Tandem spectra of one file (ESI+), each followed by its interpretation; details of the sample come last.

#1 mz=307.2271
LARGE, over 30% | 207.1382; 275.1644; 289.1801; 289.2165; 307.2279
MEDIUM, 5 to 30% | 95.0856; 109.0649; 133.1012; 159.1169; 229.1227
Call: The ion is C19H31O3+. Retention time: 527 s.
Fragment ions: m/z 307.2279 C19H31O3+ (precursor); m/z 289.2165 C19H29O2+ loss of H2O; m/z 207.1382 C13H19O2+; m/z 159.1169 C12H15+; m/z 133.1012 C10H13+; m/z 109.0649 C7H9O+; m/z 95.0856 C7H11+

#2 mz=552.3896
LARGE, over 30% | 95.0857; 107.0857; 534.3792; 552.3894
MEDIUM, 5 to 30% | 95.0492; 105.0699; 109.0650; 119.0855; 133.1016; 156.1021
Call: Likely formula C31H53NO7 ([M+H]+, ion C31H54NO7+). Retention time: 533 s.
Fragment ions: m/z 552.3894 C31H54NO7+ (precursor); m/z 534.3792 C31H52NO6+ loss of H2O; m/z 156.1021 C8H14NO2+; m/z 133.1016 C10H13+; m/z 119.0855 C9H11+; m/z 109.0650 C7H9O+; m/z 107.0857 C8H11+; m/z 105.0699 C8H9+; m/z 95.0857 C7H11+; m/z 95.0492 C6H7O+

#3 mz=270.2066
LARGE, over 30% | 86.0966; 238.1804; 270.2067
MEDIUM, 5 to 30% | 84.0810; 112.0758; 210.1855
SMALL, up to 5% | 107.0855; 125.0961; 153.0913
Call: The ion is C15H28NO3+. Class: Fatty Acyls. Retention time: 533 s.
Fragment ions: m/z 270.2067 C15H28NO3+ (precursor); m/z 238.1804 C14H24NO2+ loss of CH4O; m/z 210.1855 C13H24NO+ loss of C2H4O2; m/z 153.0913 C9H13O2+; m/z 125.0961 C8H13O+; m/z 112.0758 C6H10NO+; m/z 107.0855 C8H11+; m/z 86.0966 C5H12N+; m/z 84.0810 C5H10N+

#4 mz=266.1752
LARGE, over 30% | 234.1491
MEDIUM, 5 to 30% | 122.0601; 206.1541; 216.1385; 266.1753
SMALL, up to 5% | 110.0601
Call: The ion is C15H24NO3+. Retention time: 530 s.
Fragment ions: m/z 266.1753 C15H24NO3+ (precursor); m/z 234.1491 C14H20NO2+ loss of CH4O; m/z 216.1385 C14H18NO+ loss of CH6O2; m/z 206.1541 C13H20NO+ loss of C2H4O2; m/z 122.0601 C7H8NO+; m/z 110.0601 C6H8NO+

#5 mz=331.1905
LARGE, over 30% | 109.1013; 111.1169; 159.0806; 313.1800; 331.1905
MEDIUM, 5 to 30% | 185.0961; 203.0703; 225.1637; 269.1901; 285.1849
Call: The ion is C20H27O4+. Retention time: 531 s.
Fragment ions: m/z 331.1905 C20H27O4+ (precursor); m/z 313.1800 C20H25O3+ loss of H2O; m/z 285.1849 C19H25O2+ loss of CH2O2; m/z 269.1901 C19H25O+ loss of CH2O3; m/z 225.1637 C17H21+; m/z 203.0703 C12H11O3+; m/z 185.0961 C13H13O+; m/z 159.0806 C11H11O+; m/z 111.1169 C8H15+; m/z 109.1013 C8H13+

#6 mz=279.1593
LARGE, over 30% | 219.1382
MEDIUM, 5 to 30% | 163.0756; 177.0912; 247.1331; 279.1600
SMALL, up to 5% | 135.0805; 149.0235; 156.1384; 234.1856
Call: Likely formula C16H22O4 ([M+H]+, ion C16H23O4+). Retention time: 533 s.
Fragment ions: m/z 279.1600 C16H23O4+ (precursor); m/z 247.1331 C15H19O3+ loss of CH4O; m/z 219.1382 C14H19O2+ loss of C2H4O2; m/z 177.0912 C11H13O2+; m/z 163.0756 C10H11O2+; m/z 135.0805 C9H11O+

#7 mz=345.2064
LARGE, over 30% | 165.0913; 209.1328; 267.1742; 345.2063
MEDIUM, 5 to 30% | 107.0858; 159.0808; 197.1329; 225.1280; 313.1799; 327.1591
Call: The ion is C21H29O4+. Retention time: 528 s.
Fragment ions: m/z 345.2063 C21H29O4+ (precursor); m/z 313.1799 C20H25O3+ loss of CH4O; m/z 267.1742 C19H23O+ loss of C2H6O3; m/z 225.1280 C16H17O+; m/z 209.1328 C16H17+; m/z 197.1329 C15H17+; m/z 165.0913 C10H13O2+; m/z 159.0808 C11H11O+; m/z 107.0858 C8H11+

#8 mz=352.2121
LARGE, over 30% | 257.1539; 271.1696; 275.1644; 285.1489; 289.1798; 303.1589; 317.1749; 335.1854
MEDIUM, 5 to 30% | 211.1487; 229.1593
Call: Likely formula C19H26O5 ([M+NH4]+, ion C19H30NO5+). Retention time: 525 s.
Fragment ions: m/z 335.1854 C19H27O5+ loss of NH3; m/z 317.1749 C19H25O4+ loss of H2O + NH3; m/z 303.1589 C18H23O4+ loss of CH7NO; m/z 289.1798 C18H25O3+ loss of CH5NO2; m/z 285.1489 C18H21O3+ loss of CH9NO2; m/z 275.1644 C17H23O3+ loss of C2H7NO2; m/z 271.1696 C18H23O2+ loss of CH7NO3; m/z 257.1539 C17H21O2+ loss of C2H9NO3; m/z 229.1593 C16H21O+; m/z 211.1487 C16H19+

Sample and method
Source given for the study: Ocean Environmental Samples
Instrument: Q Exactive
Method: Q Exactive LC-MS
Study: 220420 PlumesBlooms EnvMetabOrbi
MassIVE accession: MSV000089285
